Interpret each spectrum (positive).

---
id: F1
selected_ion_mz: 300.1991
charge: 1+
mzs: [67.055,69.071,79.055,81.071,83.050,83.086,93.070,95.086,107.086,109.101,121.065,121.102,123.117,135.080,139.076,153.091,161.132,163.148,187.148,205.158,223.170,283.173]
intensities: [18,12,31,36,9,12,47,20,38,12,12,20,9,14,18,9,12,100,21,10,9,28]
The ion is C16H30NO2S+. (p = 0.93). Retention time: 4.9 min.
Assigned peaks: 67.055 = C5H7+; 69.071 = C5H9+; 79.055 = C6H7+; 81.071 = C6H9+; 83.050 = C5H7O+; 83.086 = C6H11+; 93.070 = C7H9+; 95.086 = C7H11+; 107.086 = C8H11+; 109.101 = C8H13+; 121.065 = C8H9O+; 121.102 = C9H13+; 123.117 = C9H15+; 135.080 = C9H11O+; 139.076 = C8H11O2+; 153.091 = C9H13O2+; 161.132 = C12H17+; 163.148 = C12H19+; 187.148 = C14H19+; 205.158 = C14H21O+; 223.170 = C14H23O2+; 283.173 = C16H27O2S+

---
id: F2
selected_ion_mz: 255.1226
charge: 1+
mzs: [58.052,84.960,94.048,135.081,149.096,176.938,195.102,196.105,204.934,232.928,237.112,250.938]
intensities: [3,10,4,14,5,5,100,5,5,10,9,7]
The ion is C13H19O5+. This ion alone may not settle the call. (p = 0.95). Retention time: 4.1 min.
Assigned peaks: 135.081 = C9H11O+; 149.096 = C10H13O+; 195.102 = C11H15O3+; 237.112 = C13H17O4+

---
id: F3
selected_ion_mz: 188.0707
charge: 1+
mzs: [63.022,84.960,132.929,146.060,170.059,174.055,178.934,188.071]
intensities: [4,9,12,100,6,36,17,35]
The ion is C11H10NO2+. (p = 0.98). Retention time: 3.8 min.
Assigned peaks: 63.022 = C5H3+; 146.060 = C9H8NO+; 170.059 = C11H8NO+; 174.055 = C10H8NO2+; 188.071 = C11H10NO2+ precursor

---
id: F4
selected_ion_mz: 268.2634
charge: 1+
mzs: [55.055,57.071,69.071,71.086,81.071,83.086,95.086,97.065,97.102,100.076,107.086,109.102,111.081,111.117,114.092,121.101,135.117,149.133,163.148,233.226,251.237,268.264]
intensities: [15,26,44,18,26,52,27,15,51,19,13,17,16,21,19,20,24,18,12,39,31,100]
Level 3: related to FA 18:1 amide, with -CH2 (-14.0157 Da). That gives C17H33NO ([M+H]+). Reads as one CH2 fewer (demethylated form or lower homolog). Retention time: 7.4 min.
Assigned peaks: 55.055 = C4H7+; 57.071 = C4H9+; 69.071 = C5H9+; 71.086 = C5H11+; 81.071 = C6H9+; 83.086 = C6H11+; 95.086 = C7H11+; 97.065 = C6H9O+; 97.102 = C7H13+; 100.076 = C5H10NO+; 107.086 = C8H11+; 109.102 = C8H13+; 111.081 = C7H11O+; 111.117 = C8H15+; 114.092 = C6H12NO+; 121.101 = C9H13+; 135.117 = C10H15+; 233.226 = C17H29+; 251.237 = C17H31O+; 268.264 = C17H34NO+ precursor

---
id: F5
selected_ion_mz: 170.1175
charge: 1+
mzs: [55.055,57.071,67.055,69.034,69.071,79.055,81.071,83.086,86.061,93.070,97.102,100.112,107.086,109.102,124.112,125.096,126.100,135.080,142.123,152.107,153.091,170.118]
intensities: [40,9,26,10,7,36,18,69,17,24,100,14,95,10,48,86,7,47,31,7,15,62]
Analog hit: Azelaic acid | O=C(O)CCCCCCCC(=O)O | [M+H-H2O]+ | delta -0.9840 | +HN -O. Ion formula C9H16NO2+. The formula is firmer than the structure. Retention time: 3.4 min.
Assigned peaks: 55.055 = C4H7+; 67.055 = C5H7+; 69.034 = C4H5O+; 69.071 = C5H9+; 79.055 = C6H7+; 81.071 = C6H9+; 83.086 = C6H11+; 93.070 = C7H9+; 97.102 = C7H13+; 100.112 = C6H14N+; 107.086 = C8H11+; 124.112 = C8H14N+; 125.096 = C8H13O+; 135.080 = C9H11O+; 152.107 = C9H14NO+; 153.091 = C9H13O2+; 170.118 = C9H16NO2+ precursor

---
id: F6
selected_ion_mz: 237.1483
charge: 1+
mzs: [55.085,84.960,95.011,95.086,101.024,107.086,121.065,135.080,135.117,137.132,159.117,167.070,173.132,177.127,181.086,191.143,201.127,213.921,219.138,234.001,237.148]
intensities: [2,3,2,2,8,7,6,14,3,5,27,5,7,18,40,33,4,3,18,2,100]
The ion is C14H21O3+. (p = 1.00). Retention time: 4.4 min.
Assigned peaks: 95.086 = C7H11+; 101.024 = C4H5O3+; 107.086 = C8H11+; 121.065 = C8H9O+; 135.080 = C9H11O+; 135.117 = C10H15+; 137.132 = C10H17+; 159.117 = C12H15+; 167.070 = C9H11O3+; 173.132 = C13H17+; 177.127 = C12H17O+; 181.086 = C10H13O3+; 191.143 = C13H19O+; 201.127 = C14H17O+; 219.138 = C14H19O2+; 237.148 = C14H21O3+ precursor

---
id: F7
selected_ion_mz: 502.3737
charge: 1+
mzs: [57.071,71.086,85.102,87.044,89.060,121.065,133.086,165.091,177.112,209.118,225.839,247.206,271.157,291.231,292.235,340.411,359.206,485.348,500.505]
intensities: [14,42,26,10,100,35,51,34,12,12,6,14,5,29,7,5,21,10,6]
The ion is C27H52NO7+. Likely class: Benzene and substituted derivatives. (p = 1.00). Retention time: 6.9 min.
Assigned peaks: 57.071 = C4H9+; 71.086 = C5H11+; 85.102 = C6H13+; 87.044 = C4H7O2+; 121.065 = C8H9O+; 165.091 = C10H13O2+; 209.118 = C12H17O3+; 247.206 = C17H27O+; 359.206 = C18H31O7+; 485.348 = C27H49O7+

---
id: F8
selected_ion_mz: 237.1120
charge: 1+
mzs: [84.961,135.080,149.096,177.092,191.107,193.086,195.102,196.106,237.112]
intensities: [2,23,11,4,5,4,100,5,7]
C13H17O4+; most likely C13H16O4 as [M+H]+. No structure assigned. (p = 0.89). Retention time: 4.1 min.
Assigned peaks: 135.080 = C9H11O+; 149.096 = C10H13O+; 191.107 = C12H15O2+; 195.102 = C11H15O3+; 237.112 = C13H17O4+ precursor

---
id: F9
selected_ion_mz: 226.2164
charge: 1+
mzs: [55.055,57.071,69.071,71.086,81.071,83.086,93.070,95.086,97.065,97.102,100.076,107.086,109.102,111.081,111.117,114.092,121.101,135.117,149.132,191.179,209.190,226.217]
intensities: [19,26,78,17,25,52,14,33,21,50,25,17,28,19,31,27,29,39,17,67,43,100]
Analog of FA 18:1 amide; mass difference -56.0626, -C4H8. Formula C14H27NO, [M+H]+. Suggests C4H8 fewer (shorter chain). Retention time: 6.3 min.
Assigned peaks: 55.055 = C4H7+; 57.071 = C4H9+; 69.071 = C5H9+; 71.086 = C5H11+; 81.071 = C6H9+; 83.086 = C6H11+; 93.070 = C7H9+; 95.086 = C7H11+; 97.065 = C6H9O+; 97.102 = C7H13+; 100.076 = C5H10NO+; 107.086 = C8H11+; 109.102 = C8H13+; 111.081 = C7H11O+; 111.117 = C8H15+; 114.092 = C6H12NO+; 121.101 = C9H13+; 149.132 = C11H17+; 191.179 = C14H23+; 209.190 = C14H25O+; 226.217 = C14H28NO+ precursor

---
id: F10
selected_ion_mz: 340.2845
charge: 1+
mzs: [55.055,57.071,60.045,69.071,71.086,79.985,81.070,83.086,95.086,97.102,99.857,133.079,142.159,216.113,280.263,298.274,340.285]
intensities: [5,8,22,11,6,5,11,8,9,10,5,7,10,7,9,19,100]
The ion is C20H38NO3+. (p = 1.00). Retention time: 7.2 min.
Assigned peaks: 55.055 = C4H7+; 57.071 = C4H9+; 60.045 = C2H6NO+; 69.071 = C5H9+; 71.086 = C5H11+; 81.070 = C6H9+; 83.086 = C6H11+; 95.086 = C7H11+; 97.102 = C7H13+; 142.159 = C9H20N+; 280.263 = C18H34NO+; 298.274 = C18H36NO2+; 340.285 = C20H38NO3+ precursor

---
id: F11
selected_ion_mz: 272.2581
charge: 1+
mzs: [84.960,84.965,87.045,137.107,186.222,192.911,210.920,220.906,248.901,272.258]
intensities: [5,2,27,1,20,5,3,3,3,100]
The ion is C16H34NO2+. (p = 0.99). Retention time: 4.6 min.
Ranked candidates for C16H34NO2 [M]+: 3-carboxypropyl-decyl-dimethylazanium, CCCCCCCCCC[N+](C)(C)CCCC(=O)O: 0.34; 2-acetyloxyethyl-decyl-dimethylazanium, CCCCCCCCCC[N+](C)(C)CCOC(C)=O: 0.03; other: 0.63
Assigned peaks: 87.045 = C4H7O2+; 186.222 = C12H28N+; 272.258 = C16H34NO2+ precursor

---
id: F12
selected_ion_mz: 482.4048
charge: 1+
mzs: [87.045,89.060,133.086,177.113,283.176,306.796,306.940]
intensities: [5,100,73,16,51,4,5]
C25H56NO7+; most likely C25H52O7 as [M+NH4]+. No structure assigned. Likely class: Organooxygen compounds. (p = 0.93). Retention time: 7.4 min.
Ranked candidates for C25H52O7 [M+NH4]+: CCCCCCCCCCCCCOCCOCCOCCOCCOCCOCCO: 0.28; CCCCCCCCCCCC(C)OCCOCCOCCOCCOCCOCCO (in silico): 0.06; other: 0.66
Assigned peaks: 87.045 = C4H7O2+; 283.176 = C12H27O7+

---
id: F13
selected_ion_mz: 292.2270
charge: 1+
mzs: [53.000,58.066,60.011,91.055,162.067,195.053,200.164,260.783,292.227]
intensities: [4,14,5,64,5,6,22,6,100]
C18H30NO2+; most likely C18H30NO2 as [M]+. No structure assigned. Likely class: Benzene and substituted derivatives. (p = 0.90). Retention time: 3.5 min.
Ranked candidates for C18H30NO2 [M]+: C[N+](C)(CCCCCCCCC(=O)O)Cc1ccccc1 (in silico): 0.13; other: 0.87
Assigned peaks: 58.066 = C3H8N+; 91.055 = C7H7+; 200.164 = C11H22NO2+; 292.227 = C18H30NO2+ precursor

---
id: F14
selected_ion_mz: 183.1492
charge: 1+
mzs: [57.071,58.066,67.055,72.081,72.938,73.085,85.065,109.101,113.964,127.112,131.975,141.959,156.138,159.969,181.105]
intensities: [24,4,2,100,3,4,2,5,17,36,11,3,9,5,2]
C10H19N2O+; most likely C10H18N2O as [M+H]+. No structure assigned. (p = 0.95). Retention time: 3.4 min.
Assigned peaks: 57.071 = C4H9+; 72.081 = C4H10N+; 109.101 = C8H13+; 127.112 = C8H15O+; 156.138 = C9H18NO+

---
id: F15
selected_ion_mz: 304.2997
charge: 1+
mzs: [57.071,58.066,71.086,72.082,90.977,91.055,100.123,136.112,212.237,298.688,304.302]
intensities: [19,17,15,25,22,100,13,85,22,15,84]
The ion is C21H38N+. Likely class: Benzene and substituted derivatives. (p = 1.00). Retention time: 6.0 min.
Ranked candidates for C21H38N [M]+: benzyl-dodecan-2-yl-dimethylazanium, CCCCCCCCCCC(C)[N+](C)(C)Cc1ccccc1: 0.50; other: 0.50
Assigned peaks: 57.071 = C4H9+; 58.066 = C3H8N+; 71.086 = C5H11+; 72.082 = C4H10N+; 91.055 = C7H7+; 136.112 = C9H14N+; 212.237 = C14H30N+; 304.302 = C21H38N+ precursor

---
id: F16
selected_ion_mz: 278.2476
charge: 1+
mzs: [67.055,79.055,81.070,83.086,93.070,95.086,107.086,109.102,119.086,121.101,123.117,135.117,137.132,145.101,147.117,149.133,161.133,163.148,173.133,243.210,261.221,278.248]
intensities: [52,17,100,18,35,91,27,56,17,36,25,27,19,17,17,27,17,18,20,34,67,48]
The ion is C18H32NO+. (p = 0.96). Retention time: 5.7 min.
Assigned peaks: 67.055 = C5H7+; 79.055 = C6H7+; 81.070 = C6H9+; 83.086 = C6H11+; 93.070 = C7H9+; 95.086 = C7H11+; 107.086 = C8H11+; 109.102 = C8H13+; 119.086 = C9H11+; 121.101 = C9H13+; 123.117 = C9H15+; 135.117 = C10H15+; 137.132 = C10H17+; 145.101 = C11H13+; 147.117 = C11H15+; 149.133 = C11H17+; 161.133 = C12H17+; 163.148 = C12H19+; 243.210 = C18H27+; 261.221 = C18H29O+; 278.248 = C18H32NO+ precursor

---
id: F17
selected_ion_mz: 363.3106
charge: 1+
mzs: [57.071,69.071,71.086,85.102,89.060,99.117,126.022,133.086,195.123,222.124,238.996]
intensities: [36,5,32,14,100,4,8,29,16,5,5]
Tentative: 3,6,9,12-Tetraoxatetracosan-1-ol (C20H42O5, [M+H]+), CCCCCCCCCCCCOCCOCCOCCOCCO, or a close isomer. Branching and double-bond position are not determined by this spectrum. Retention time: 6.5 min.
Assigned peaks: 57.071 = C4H9+; 69.071 = C5H9+; 71.086 = C5H11+; 85.102 = C6H13+; 99.117 = C7H15+; 195.123 = C8H19O5+

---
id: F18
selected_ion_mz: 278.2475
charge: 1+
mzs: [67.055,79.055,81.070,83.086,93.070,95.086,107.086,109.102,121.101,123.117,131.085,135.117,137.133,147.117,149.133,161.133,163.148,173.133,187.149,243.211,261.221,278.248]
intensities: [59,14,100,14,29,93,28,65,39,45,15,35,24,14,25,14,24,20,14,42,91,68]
The ion is C18H32NO+. (p = 0.96). Retention time: 6.9 min.
Assigned peaks: 67.055 = C5H7+; 79.055 = C6H7+; 81.070 = C6H9+; 83.086 = C6H11+; 93.070 = C7H9+; 95.086 = C7H11+; 107.086 = C8H11+; 109.102 = C8H13+; 121.101 = C9H13+; 123.117 = C9H15+; 131.085 = C10H11+; 135.117 = C10H15+; 137.133 = C10H17+; 147.117 = C11H15+; 149.133 = C11H17+; 161.133 = C12H17+; 163.148 = C12H19+; 243.211 = C18H27+; 261.221 = C18H29O+; 278.248 = C18H32NO+ precursor

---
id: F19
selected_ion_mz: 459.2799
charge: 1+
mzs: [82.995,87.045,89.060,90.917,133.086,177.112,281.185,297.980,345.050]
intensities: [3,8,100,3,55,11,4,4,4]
decaethylene glycol, OCCOCCOCCOCCOCCOCCOCCOCCOCCOCCO; C20H42O11, [M+H]+. No standard was run. Likely class: Organooxygen compounds. (p = 0.91). Retention time: 2.8 min.
Ranked candidates for C20H42O11 [M+H]+: decaethylene glycol, OCCOCCOCCOCCOCCOCCOCCOCCOCCOCCO: 0.91; other: 0.09
Assigned peaks: 87.045 = C4H7O2+; 89.060 = C4H9O2+ (*CCOCCO); 133.086 = C6H13O3+ (*CCOCCOCCO); 177.112 = C8H17O4+ (*CCOCCOCCOCCO)

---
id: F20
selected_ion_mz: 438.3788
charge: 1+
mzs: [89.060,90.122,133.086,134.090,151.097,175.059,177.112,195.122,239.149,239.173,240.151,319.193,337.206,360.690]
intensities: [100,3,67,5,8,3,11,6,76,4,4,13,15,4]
C23H52NO6+; most likely C23H48O6 as [M+NH4]+. No structure assigned. Likely class: Organooxygen compounds. (p = 0.97). Retention time: 7.4 min.
Ranked candidates for C23H48O6 [M+NH4]+: 2-[2-[2-[2-(2-tridecoxyethoxy)ethoxy]ethoxy]ethoxy]ethanol, CCCCCCCCCCCCCOCCOCCOCCOCCOCCO: 0.14; CCCCCCCCCCCC(C)OCCOCCOCCOCCOCCO (in silico): 0.09; CCCCCCCC(CCCCC)OCCOCCOCCOCCOCCO: 0.03; other: 0.74
Assigned peaks: 151.097 = C6H15O4+; 239.149 = C10H23O6+

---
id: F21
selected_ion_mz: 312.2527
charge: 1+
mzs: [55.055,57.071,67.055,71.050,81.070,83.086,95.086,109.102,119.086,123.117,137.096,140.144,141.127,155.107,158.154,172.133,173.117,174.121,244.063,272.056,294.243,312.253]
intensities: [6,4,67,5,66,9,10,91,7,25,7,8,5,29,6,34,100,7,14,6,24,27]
The ion is C18H34NO3+. (p = 0.95). Retention time: 7.0 min.
Assigned peaks: 55.055 = C4H7+; 57.071 = C4H9+; 67.055 = C5H7+; 71.050 = C4H7O+; 81.070 = C6H9+; 83.086 = C6H11+; 95.086 = C7H11+; 109.102 = C8H13+; 119.086 = C9H11+; 123.117 = C9H15+; 137.096 = C9H13O+; 140.144 = C9H18N+; 141.127 = C9H17O+; 155.107 = C9H15O2+; 158.154 = C9H20NO+; 172.133 = C9H18NO2+; 173.117 = C9H17O3+; 294.243 = C18H32NO2+; 312.253 = C18H34NO3+ precursor

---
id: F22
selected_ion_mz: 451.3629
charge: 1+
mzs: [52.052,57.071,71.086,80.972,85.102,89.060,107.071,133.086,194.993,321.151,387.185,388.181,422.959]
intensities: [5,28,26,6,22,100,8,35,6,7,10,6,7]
C24H51O7+; most likely C24H50O7 as [M+H]+. No structure assigned. Likely class: Organooxygen compounds. (p = 0.96). Retention time: 6.6 min.
Ranked candidates for C24H50O7 [M+H]+: Hexaethylene glycol monododecyl ether, CCCCCCCCCCCCOCCOCCOCCOCCOCCOCCO: 0.30; other: 0.70
Assigned peaks: 57.071 = C4H9+; 71.086 = C5H11+; 85.102 = C6H13+; 107.071 = C4H11O3+

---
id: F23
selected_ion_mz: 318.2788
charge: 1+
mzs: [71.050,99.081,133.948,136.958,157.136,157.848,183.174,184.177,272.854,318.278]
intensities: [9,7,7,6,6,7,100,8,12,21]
The ion is C21H36NO+. (p = 0.96). Retention time: 5.3 min.
Assigned peaks: 71.050 = C4H7O+; 99.081 = C6H11O+; 183.174 = C12H23O+; 318.278 = C21H36NO+ precursor

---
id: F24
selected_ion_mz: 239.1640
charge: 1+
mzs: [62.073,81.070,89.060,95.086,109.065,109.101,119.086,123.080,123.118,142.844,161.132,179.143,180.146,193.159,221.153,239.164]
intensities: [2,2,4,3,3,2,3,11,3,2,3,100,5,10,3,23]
The ion is C14H23O3+. (p = 1.00). Retention time: 6.2 min.
Assigned peaks: 123.080 = C8H11O+; 179.143 = C12H19O+; 193.159 = C13H21O+; 239.164 = C14H23O3+ precursor

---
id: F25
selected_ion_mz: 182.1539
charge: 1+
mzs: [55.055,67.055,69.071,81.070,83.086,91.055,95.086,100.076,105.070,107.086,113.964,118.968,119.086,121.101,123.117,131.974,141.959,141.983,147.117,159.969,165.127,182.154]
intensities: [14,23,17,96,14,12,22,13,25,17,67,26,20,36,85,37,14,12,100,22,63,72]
The ion is C11H20NO+. (p = 0.97). Retention time: 6.7 min.
Assigned peaks: 55.055 = C4H7+; 67.055 = C5H7+; 69.071 = C5H9+; 81.070 = C6H9+; 83.086 = C6H11+; 91.055 = C7H7+; 95.086 = C7H11+; 100.076 = C5H10NO+; 105.070 = C8H9+; 107.086 = C8H11+; 119.086 = C9H11+; 121.101 = C9H13+; 123.117 = C9H15+; 147.117 = C11H15+; 165.127 = C11H17O+; 182.154 = C11H20NO+ precursor

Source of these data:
Organism or sample type: Rattus norvegicus
Instrument: Q Exactive
Study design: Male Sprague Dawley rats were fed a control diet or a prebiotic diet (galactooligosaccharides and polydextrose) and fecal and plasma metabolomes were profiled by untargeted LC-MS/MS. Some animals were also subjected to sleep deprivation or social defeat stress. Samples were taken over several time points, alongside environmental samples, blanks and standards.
Treatment: prebiotic diet (GOS and polydextrose)
Sleep: sleep deprivation
Latitude and longitude as deposited: 42.06 N, 87.67 W
Material: blood plasma
Strain: Sprague Dawley
Method: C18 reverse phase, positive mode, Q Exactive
Time: time point 4
Extract: methanol-water methanol-water (4:1)
Dataset: ONR Primary - Stool and Plasma
